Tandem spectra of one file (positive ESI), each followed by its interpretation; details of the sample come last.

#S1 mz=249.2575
95.0860 <1.000> [C7H11+]
81.0705 <0.741> [C6H9+]
109.1015 <0.506> [C8H13+]
67.0550 <0.345> [C5H7+]
123.1169 <0.313> [C9H15+]
69.0706 <0.209> [C5H9+]
249.2574 <0.198> [C18H33+ (precursor)]
83.0861 <0.151> [C6H11+]
159.0804 <0.129>
137.1325 <0.123> [C10H17+]
55.0550 <0.120> [C4H7+]
57.0707 <0.118> [C4H9+]
129.0701 <0.099>
131.0856 <0.099>
97.1017 <0.094> [C7H13+]
187.0752 <0.088>
204.0778 <0.065>
79.0547 <0.064> [C6H7+]
189.0907 <0.053>
151.1477 <0.052> [C11H19+ loss of C7H14]
128.0623 <0.051>
157.0650 <0.047>
144.0568 <0.046>
91.0548 <0.045>
93.0703 <0.045> [C7H9+]
165.1637 <0.044> [C12H21+ loss of C6H12]
141.0695 <0.041>
231.1013 <0.041>
Ion formula C18H33+; adduct and structure open. CE 27.5.

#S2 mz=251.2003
93.0703 <1.000> [C7H9+]
81.0705 <0.885> [C6H9+]
98.9846 <0.830>
67.0550 <0.796> [C5H7+]
107.0858 <0.669> [C8H11+]
95.0860 <0.626> [C7H11+]
79.0548 <0.587> [C6H7+]
251.2004 <0.513> [C16H27O2+ (precursor)]
121.1013 <0.446> [C9H13+]
191.1793 <0.269> [C14H23+ loss of C2H4O2]
109.1014 <0.265> [C8H13+]
91.0548 <0.258> [C7H7+]
135.0804 <0.238> [C9H11O+]
135.1167 <0.203> [C10H15+]
215.1794 <0.188> [C16H23+ loss of 2 H2O]
233.1896 <0.179> [C16H25O+ loss of H2O]
149.0961 <0.176> [C10H13O+]
69.0706 <0.175> [C5H9+]
131.0855 <0.173> [C10H11+]
121.0650 <0.156> [C8H9O+]
55.0550 <0.153> [C4H7+]
105.0701 <0.145> [C8H9+]
123.1169 <0.145> [C9H15+]
153.0909 <0.116> [C9H13O2+ loss of C7H14]
119.0856 <0.113> [C9H11+]
163.1116 <0.113> [C11H15O+ loss of C5H12O]
149.1324 <0.101> [C11H17+]
145.1012 <0.094>
Ion formula C16H27O2+; adduct and structure open. Likely class: Fatty Acyls. CE 27.5.

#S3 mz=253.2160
95.0860 <1.000> [C7H11+]
81.0705 <0.997> [C6H9+]
217.1949 <0.870> [C16H25+ loss of 2 H2O]
98.9845 <0.867>
69.0706 <0.793> [C5H9+]
67.0550 <0.634> [C5H7+]
235.2054 <0.536> [C16H27O+ loss of H2O]
55.0550 <0.474> [C4H7+]
83.0861 <0.469> [C6H11+]
93.0703 <0.465> [C7H9+]
133.1011 <0.457> [C10H13+]
109.1013 <0.438> [C8H13+]
119.0855 <0.387> [C9H11+]
105.0702 <0.363> [C8H9+]
107.0859 <0.361> [C8H11+]
97.1016 <0.360> [C7H13+]
91.0547 <0.321> [C7H7+]
193.1950 <0.291> [C14H25+ loss of C2H4O2]
147.1168 <0.284>
57.0707 <0.271> [C4H9+]
121.1013 <0.271> [C9H13+]
161.1322 <0.260>
135.1168 <0.259> [C10H15+]
79.0548 <0.238> [C6H7+]
123.1169 <0.217> [C9H15+]
111.1173 <0.186> [C8H15+]
69.8907 <0.139>
175.1478 <0.124> [C13H19+ loss of C3H10O2]
Ion formula C16H29O2+; adduct and structure open. CE 27.5.

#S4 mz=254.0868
219.0499 <1.000> [C8H11O7+ loss of H2O + NH3]
159.0289 <0.536> [C6H7O5+ loss of C2H9NO3]
98.9846 <0.464>
75.0447 <0.170> [C3H7O2+]
103.0394 <0.168> [C4H7O3+]
230.9965 <0.101>
71.0134 <0.088> [C3H3O2+]
187.0243 <0.055> [C7H7O6+ loss of CH9NO2]
61.0290 <0.054> [C2H5O2+]
219.0287 <0.054>
131.0337 <0.050> [C5H7O4+]
70.9616 <0.047>
87.0444 <0.043> [C4H7O2+]
124.0756 <0.043>
81.0705 <0.040> [C6H9+]
56.9656 <0.038>
81.0341 <0.038>
213.9566 <0.036>
116.9947 <0.033>
169.0307 <0.033>
216.9808 <0.033>
69.0342 <0.031>
89.0235 <0.031>
176.0703 <0.031>
107.0494 <0.028>
57.0339 <0.027>
85.0289 <0.027>
59.0612 <0.026>
Likely formula C8H12O8 ([M+NH4]+, ion C8H16NO8+). CE 27.5.
Structure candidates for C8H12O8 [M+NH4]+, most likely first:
  0.13 COC(=O)C(O)C(O)(C(=O)OC)C(=O)OC (in silico)
  0.09 COC(=O)C(O)C(O)(CC(=O)O)C(=O)OC
  0.78 something else

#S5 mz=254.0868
219.0499 <1.000> [C8H11O7+ loss of H2O + NH3]
159.0289 <0.575> [C6H7O5+ loss of C2H9NO3]
98.9846 <0.351>
103.0392 <0.203> [C4H7O3+]
75.0447 <0.187> [C3H7O2+]
69.9163 <0.084>
131.0342 <0.072> [C5H7O4+]
208.1335 <0.070>
61.0292 <0.069> [C2H5O2+]
71.0134 <0.066> [C3H3O2+]
71.0498 <0.063> [C4H7O+]
56.9656 <0.052>
120.0810 <0.052>
87.0444 <0.044> [C4H7O2+]
124.0758 <0.038>
89.0238 <0.033>
230.9967 <0.029>
91.0548 <0.028>
97.0288 <0.027>
187.0238 <0.026>
81.0345 <0.025>
57.0705 <0.024>
193.0504 <0.024>
214.9931 <0.024>
85.0289 <0.020>
116.9191 <0.020>
Likely formula C8H12O8 ([M+NH4]+, ion C8H16NO8+). CE 27.5.
Structure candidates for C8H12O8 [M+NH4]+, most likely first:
  0.13 COC(=O)C(O)C(O)(C(=O)OC)C(=O)OC (in silico)
  0.09 COC(=O)C(O)C(O)(CC(=O)O)C(=O)OC
  0.78 something else

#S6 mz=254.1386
153.0545 <1.000> [C8H9O3+]
60.0816 <0.854> [C3H10N+]
149.0597 <0.847> [C9H9O2+]
195.0651 <0.695> [C10H11O4+ loss of C3H9N]
125.0598 <0.466> [C7H9O2+]
254.1387 <0.373> [C13H20NO4+ (precursor)]
111.0444 <0.238> [C6H7O2+]
93.0340 <0.200> [C6H5O+]
91.0547 <0.080> [C7H7+]
177.0545 <0.075> [C10H9O3+ loss of C3H11NO]
119.0493 <0.062> [C8H7O+]
65.0394 <0.060> [C5H5+]
121.0648 <0.033>
98.9845 <0.027>
110.0366 <0.021>
Ion formula C13H20NO4+; adduct and structure open. CE 27.5.

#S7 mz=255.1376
255.1377 <1.000> [C17H19O2+ (precursor)]
209.0960 <0.780> [C15H13O+ loss of C2H6O]
224.1194 <0.660> [C16H16O+•]
240.1143 <0.436> [C16H16O2+•]
223.1116 <0.404> [C16H15O+ loss of CH4O]
225.0910 <0.379> [C15H13O2+ loss of C2H6]
189.0910 <0.262> [C12H13O2+ loss of C5H6]
195.0803 <0.229> [C14H11O+ loss of C3H8O]
165.0697 <0.199> [C13H9+ loss of C4H10O2]
117.0701 <0.194> [C9H9+]
151.0753 <0.177> [C9H11O2+]
208.0879 <0.166> [C15H12O+•]
197.0957 <0.163> [C14H13O+ loss of C3H6O]
211.0753 <0.154> [C14H11O2+ loss of C3H8]
179.0854 <0.131> [C14H11+ loss of C3H8O2]
181.1011 <0.129> [C14H13+ loss of C3H6O2]
193.1010 <0.127> [C15H13+ loss of C2H6O2]
194.0728 <0.124> [C14H10O+•]
183.0803 <0.115> [C13H11O+ loss of C4H8O]
226.0985 <0.115> [C15H14O2+•]
227.1064 <0.111> [C15H15O2+ loss of C2H4]
178.0776 <0.106> [C14H10+•]
175.0753 <0.098> [C11H11O2+ loss of C6H8]
115.0543 <0.095> [C9H7+]
91.0547 <0.094> [C7H7+]
174.0675 <0.086> [C11H10O2+•]
180.0931 <0.078> [C14H12+•]
239.1063 <0.072> [C16H15O2+ loss of CH4]
Ion formula C17H19O2+; adduct and structure open. CE 27.5.

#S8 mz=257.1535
257.1536 <1.000> [C17H21O2+ (precursor)]
151.0753 <0.508> [C9H11O2+]
91.0547 <0.275> [C7H7+]
119.0857 <0.262> [C9H11+]
211.1116 <0.186> [C15H15O+ loss of C2H6O]
165.0909 <0.151> [C10H13O2+ loss of C7H8]
226.1352 <0.120> [C16H18O+•]
215.1066 <0.095> [C14H15O2+ loss of C3H6]
136.0516 <0.083> [C8H8O2+•]
201.0911 <0.083> [C13H13O2+ loss of C4H8]
145.1012 <0.080> [C11H13+]
131.0857 <0.078> [C10H11+]
227.1069 <0.070> [C15H15O2+ loss of C2H6]
117.0701 <0.069> [C9H9+]
242.1304 <0.068> [C16H18O2+•]
179.0853 <0.059> [C14H11+ loss of C3H10O2]
81.0704 <0.057> [C6H9+]
229.1222 <0.056> [C15H17O2+ loss of C2H4]
107.0495 <0.055> [C7H7O+]
199.1119 <0.053> [C14H15O+ loss of C3H6O]
157.0653 <0.050> [C11H9O+]
159.1165 <0.046> [C12H15+ loss of C5H6O2]
67.0549 <0.045> [C5H7+]
187.0753 <0.045> [C12H11O2+ loss of C5H10]
93.0704 <0.044> [C7H9+]
184.0885 <0.041>
69.0705 <0.040> [C5H9+]
157.1007 <0.039> [C12H13+]
Ion formula C17H21O2+; adduct and structure open. CE 27.5.

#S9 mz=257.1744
239.1639 <1.000> [C14H23O3+ loss of H2O]
105.0702 <0.398> [C8H9+]
119.0857 <0.396> [C9H11+]
101.0602 <0.328>
91.0547 <0.287> [C7H7+]
107.0857 <0.267> [C8H11+]
83.0497 <0.261> [C5H7O+]
145.1012 <0.230> [C11H13+]
93.0704 <0.223> [C7H9+]
133.1012 <0.212> [C10H13+]
81.0705 <0.211> [C6H9+]
95.0859 <0.208> [C7H11+]
121.1013 <0.196> [C9H13+]
147.1167 <0.189> [C11H15+]
159.1165 <0.189> [C12H15+ loss of C2H10O4]
173.1320 <0.188> [C13H17+ loss of CH8O4]
67.0549 <0.183> [C5H7+]
131.0857 <0.177> [C10H11+]
79.0547 <0.165> [C6H7+]
109.1015 <0.146> [C8H13+]
71.0499 <0.136> [C4H7O+]
143.0851 <0.132>
257.1747 <0.129> [C14H25O4+ (precursor)]
117.0700 <0.125> [C9H9+]
157.1008 <0.124>
55.0550 <0.117> [C4H7+]
221.1536 <0.113> [C14H21O2+ loss of 2 H2O]
185.1322 <0.107> [C14H17+ loss of H8O4]
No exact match. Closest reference: FA 18:2;O3 ([M+H-H2O]+ 311.2217), shifted by -54.0470 (-C4H6). (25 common, 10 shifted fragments) That gives C14H25O4+. Treat the relationship as a lead only. CE 27.5.

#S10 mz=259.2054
259.2056 <1.000> [C18H27O+ (precursor)]
175.1481 <0.874> [C13H19+ loss of C5H8O]
119.0857 <0.579> [C9H11+]
145.1009 <0.400> [C11H13+]
161.1324 <0.353> [C12H17+ loss of C6H10O]
133.1010 <0.334> [C10H13+]
159.1166 <0.323> [C12H15+]
201.1639 <0.293> [C15H21+ loss of C3H6O]
105.0704 <0.284> [C8H9+]
69.0706 <0.283> [C5H9+]
71.0498 <0.242> [C4H7O+]
95.0860 <0.241> [C7H11+]
123.1172 <0.220> [C9H15+]
93.0704 <0.210> [C7H9+]
81.0707 <0.208> [C6H9+]
147.1165 <0.202> [C11H15+]
85.0651 <0.196> [C5H9O+]
131.0854 <0.186> [C10H11+]
107.0857 <0.170> [C8H11+]
241.1946 <0.168> [C18H25+ loss of H2O]
135.0805 <0.158> [C9H11O+]
171.1166 <0.154> [C13H15+ loss of C5H12O]
121.1012 <0.149> [C9H13+]
105.0338 <0.148> [C7H5O+]
111.0811 <0.142> [C7H11O+]
157.1010 <0.141> [C12H13+]
109.1015 <0.132> [C8H13+]
173.1327 <0.130> [C13H17+ loss of C5H10O]
Ion formula C18H27O+; adduct and structure open. CE 27.5.

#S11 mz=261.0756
151.0389 <1.000> [C8H7O3+]
123.0442 <0.726> [C7H7O2+]
261.0757 <0.528> [C14H13O5+ (precursor)]
107.0495 <0.232> [C7H7O+]
131.0491 <0.202> [C9H7O+]
95.0496 <0.113> [C6H7O+]
215.0702 <0.113> [C13H11O3+ loss of CH2O2]
188.0703 <0.102>
149.0596 <0.100>
197.0598 <0.097> [C13H9O2+ loss of CH2O2 + H2O]
127.0391 <0.093> [C6H7O3+]
135.0439 <0.093> [C8H7O2+]
68.9978 <0.091> [C3HO2+]
159.0442 <0.080> [C10H7O2+]
177.0542 <0.079> [C10H9O3+ loss of C4H4O2]
67.0550 <0.073>
243.0653 <0.072> [C14H11O4+ loss of H2O]
103.0547 <0.068>
173.0597 <0.064> [C11H9O2+ loss of C3H4O3]
81.0341 <0.059> [C5H5O+]
141.0696 <0.054>
152.0466 <0.053>
169.0643 <0.049> [C12H9O+ loss of C2H4O4]
201.0546 <0.045> [C12H9O3+ loss of C2H4O2]
146.0597 <0.044>
136.0518 <0.043>
109.0286 <0.041> [C6H5O2+]
123.0805 <0.040>
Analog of piceatannol (Oc1cc(O)cc(C=Cc2ccc(O)c(O)c2)c1); mass difference +15.9949, +O. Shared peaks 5, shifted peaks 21. That gives C14H12O5 ([M+H]+). The scaffold is a hypothesis. CE 27.5.

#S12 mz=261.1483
261.1482 <1.000> [C16H21O3+ (precursor)]
173.0960 <0.662> [C12H13O+ loss of C4H8O2]
145.1010 <0.329> [C11H13+]
71.0498 <0.252> [C4H7O+]
105.0701 <0.235> [C8H9+]
151.0389 <0.221> [C8H7O3+]
243.1375 <0.197> [C16H19O2+ loss of H2O]
91.0547 <0.187> [C7H7+]
123.0441 <0.164> [C7H7O2+]
81.0341 <0.157> [C5H5O+]
131.0855 <0.151> [C10H11+]
117.0701 <0.136> [C9H9+]
187.1116 <0.136> [C13H15O+ loss of C3H6O2]
119.0856 <0.118> [C9H11+]
191.1066 <0.116> [C12H15O2+ loss of C4H6O]
175.0750 <0.115> [C11H11O2+ loss of C5H10O]
129.0699 <0.114> [C10H9+]
143.0853 <0.113> [C11H11+]
81.0706 <0.110> [C6H9+]
93.0703 <0.110> [C7H9+]
159.0803 <0.108> [C11H11O+]
107.0860 <0.107> [C8H11+]
201.1270 <0.106> [C14H17O+ loss of C2H4O2]
215.1423 <0.100> [C15H19O+ loss of CH2O2]
171.0798 <0.097> [C12H11O+ loss of C4H10O2]
79.0549 <0.096> [C6H7+]
133.1012 <0.096> [C10H13+]
107.0497 <0.093> [C7H7O+]
Ion formula C16H21O3+; adduct and structure open. CE 27.5.

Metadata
Study organism: Cinnamomum camphora
Acquired on: Q Exactive
Project: Reference metabolome of Cinnamomum camphora, several tissues, redundant spectra removed
